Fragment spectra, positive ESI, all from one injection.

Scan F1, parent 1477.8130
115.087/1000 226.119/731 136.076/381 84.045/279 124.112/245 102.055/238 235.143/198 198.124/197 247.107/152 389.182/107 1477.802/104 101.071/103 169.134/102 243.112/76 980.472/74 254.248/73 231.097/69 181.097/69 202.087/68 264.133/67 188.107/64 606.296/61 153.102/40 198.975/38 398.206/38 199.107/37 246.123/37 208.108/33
Ion C73H113N12O20+, likely [M+H]+ of C73H112N12O20; structure open. Likely class: Peptidomimetics. (p = 0.96). Retention 4.9 min.
Assigned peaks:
  1477.802: precursor
  254.248: C16H32NO+
  247.107: C13H15N2O3+
  243.112: C14H15N2O2+
  235.143: C13H19N2O2+
  231.097: C9H15N2O5+
  226.119: C10H16N3O3+
  202.087: C12H12NO2+
  198.124: C9H16N3O2+
  188.107: C12H14NO+
  181.097: C9H13N2O2+
  169.134: C9H17N2O+
  136.076: C8H10NO+
  124.112: C8H14N+
  115.087: C5H11N2O+
  102.055: C4H8NO2+
  101.071: C4H9N2O+
  84.045: C4H6NO+

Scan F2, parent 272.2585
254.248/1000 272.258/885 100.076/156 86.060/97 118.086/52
Ion C16H34NO2+, likely [M+H]+ of C16H33NO2; structure open. (p = 0.81). Retention 4.5 min.
Chance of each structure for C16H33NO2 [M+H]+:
  CCCCCCCCCCCCN1CCOC(O)C1 (in silico): 11%
  something else: 89%
Assigned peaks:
  272.258: precursor
  254.248: C16H32NO+ (H2O lost)
  118.086: C5H12NO2+
  100.076: C5H10NO+
  86.060: C4H8NO+

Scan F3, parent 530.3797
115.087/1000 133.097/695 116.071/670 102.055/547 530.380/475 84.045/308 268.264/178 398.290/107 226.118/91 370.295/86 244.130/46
Ion C27H52N3O7+, likely [M+H]+ of C27H51N3O7; structure open. (p = 0.99). Retention 4.8 min.
Chance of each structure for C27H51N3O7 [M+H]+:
  CCCCCCCCCCCCCCC(O)CC(=O)NC(CCC(=O)O)C(=O)NC(CCCN)C(=O)O (in silico): 23%
  something else: 77%
Assigned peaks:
  530.380: precursor
  398.290: C22H40NO5+
  370.295: C21H40NO4+
  268.264: C17H34NO+
  244.130: C10H18N3O4+
  226.118: C10H16N3O3+
  133.097: C5H13N2O2+
  116.071: C5H10NO2+
  115.087: C5H11N2O+
  102.055: C4H8NO2+
  84.045: C4H6NO+

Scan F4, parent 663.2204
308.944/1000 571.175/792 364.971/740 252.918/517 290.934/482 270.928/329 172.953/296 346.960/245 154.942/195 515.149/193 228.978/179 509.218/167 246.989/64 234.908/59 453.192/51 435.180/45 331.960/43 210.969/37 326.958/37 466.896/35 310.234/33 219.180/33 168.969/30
No annotation. Retention 4.6 min.

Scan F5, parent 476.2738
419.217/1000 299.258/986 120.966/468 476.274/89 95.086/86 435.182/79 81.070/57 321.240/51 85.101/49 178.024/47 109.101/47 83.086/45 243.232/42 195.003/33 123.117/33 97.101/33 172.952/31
Ion C21H44NNaO7P+, likely [M+Na]+ of C21H44NO7P; structure open. (p = 0.99). Retention 4.9 min.
Chance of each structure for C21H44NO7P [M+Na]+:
  CCC(C)CCCCCCCCCCC(=O)OCC(O)COP(=O)(O)OCCNC: 29%
  CCCCCCCCCCCCCCC(=O)OCC(O)COP(=O)(O)OCCNC (in silico): 13%
  something else: 58%
Assigned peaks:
  476.274: precursor
  419.217: C18H37NaO7P+ (C3H7N lost)
  321.240: C18H34NaO3+
  299.258: C18H35O3+
  243.232: C15H31O2+
  178.024: C3H10NNaO4P+
  109.101: C8H13+
  95.086: C7H11+
  85.101: C6H13+
  83.086: C6H11+
  81.070: C6H9+

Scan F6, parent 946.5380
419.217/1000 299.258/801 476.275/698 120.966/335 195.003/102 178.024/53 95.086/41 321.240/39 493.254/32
No confident match or formula. Retention 4.9 min.

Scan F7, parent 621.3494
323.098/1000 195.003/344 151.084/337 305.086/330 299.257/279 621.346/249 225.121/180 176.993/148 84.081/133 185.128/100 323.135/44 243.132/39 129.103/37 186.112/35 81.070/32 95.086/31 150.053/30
No confident match or formula. Retention 4.6 min.

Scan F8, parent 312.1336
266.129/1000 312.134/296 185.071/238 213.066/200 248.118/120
Ion C17H18N3O3+, likely [M+H]+ of C17H17N3O3; structure open. (p = 1.00). Retention 4.6 min.
Chance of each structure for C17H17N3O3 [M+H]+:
  CC(C)C(NC(=O)c1cc2c(cn1)[nH]c1ccccc12)C(=O)O: 31%
  CC(C)C(NC(=O)c1nccc2c1[nH]c1ccccc12)C(=O)O (in silico): 9%
  something else: 60%
Assigned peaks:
  312.134: precursor
  266.129: C16H16N3O+ (CH2O2 lost)
  248.118: C16H14N3+ (CH2O2 + H2O lost)
  213.066: C12H9N2O2+ (C5H9NO lost)
  185.071: C11H9N2O+

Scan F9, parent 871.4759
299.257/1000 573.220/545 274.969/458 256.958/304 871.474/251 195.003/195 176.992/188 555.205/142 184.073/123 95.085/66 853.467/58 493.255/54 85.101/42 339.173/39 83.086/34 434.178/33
No annotation. Retention 4.7 min.

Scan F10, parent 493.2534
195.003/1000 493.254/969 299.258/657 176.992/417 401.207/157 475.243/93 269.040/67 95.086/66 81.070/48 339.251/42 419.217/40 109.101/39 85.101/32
[M+Na]+ of LPG 15:0, C21H43O9P. (p = 0.94). Retention 5.0 min.
Assigned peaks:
  493.254: precursor
  475.243: C21H41NaO8P+ (H2O lost)
  401.207: C18H35NaO6P+ (C3H8O3 lost)
  339.251: C18H36NaO4+
  299.258: C18H35O3+
  269.040: C6H15NaO8P+
  195.003: C3H9NaO6P+
  176.992: C3H7NaO5P+
  95.086: C7H11+
  81.070: C6H9+

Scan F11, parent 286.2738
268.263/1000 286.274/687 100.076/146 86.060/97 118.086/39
Ion C17H36NO2+, likely [M+H]+ of C17H35NO2; structure open. (p = 0.90). Retention 4.8 min.
Assigned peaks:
  286.274: precursor
  268.263: C17H34NO+ (H2O lost)
  100.076: C5H10NO+
  86.060: C4H8NO+

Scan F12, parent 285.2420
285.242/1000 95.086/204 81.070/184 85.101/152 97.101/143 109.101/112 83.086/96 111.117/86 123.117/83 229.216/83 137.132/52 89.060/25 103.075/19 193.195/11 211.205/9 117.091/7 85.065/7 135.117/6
Composition C17H33O3+; not identified further. (p = 1.00). Retention 4.7 min.
Assigned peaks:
  285.242: precursor
  229.216: C14H29O2+ (C3H4O lost)
  211.205: C14H27O+ (C3H6O2 lost)
  193.195: C14H25+ (C3H8O3 lost)
  137.132: C10H17+
  123.117: C9H15+
  111.117: C8H15+
  109.101: C8H13+
  103.075: C5H11O2+
  97.101: C7H13+
  95.086: C7H11+
  85.101: C6H13+
  83.086: C6H11+
  81.070: C6H9+

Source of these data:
Species: Bacillus subtilis
Acquired on: Q-Exactive
Study design: LC-MS/MS data from Bacillus subtilis cultures used as test data for an MZmine and GNPS tutorial. The design compares a wild type with a surfactin (srf) knockout and a post-interaction sample.
Data set: SystemWide MS course MZmine-GNPS tutorial Test Data
Repository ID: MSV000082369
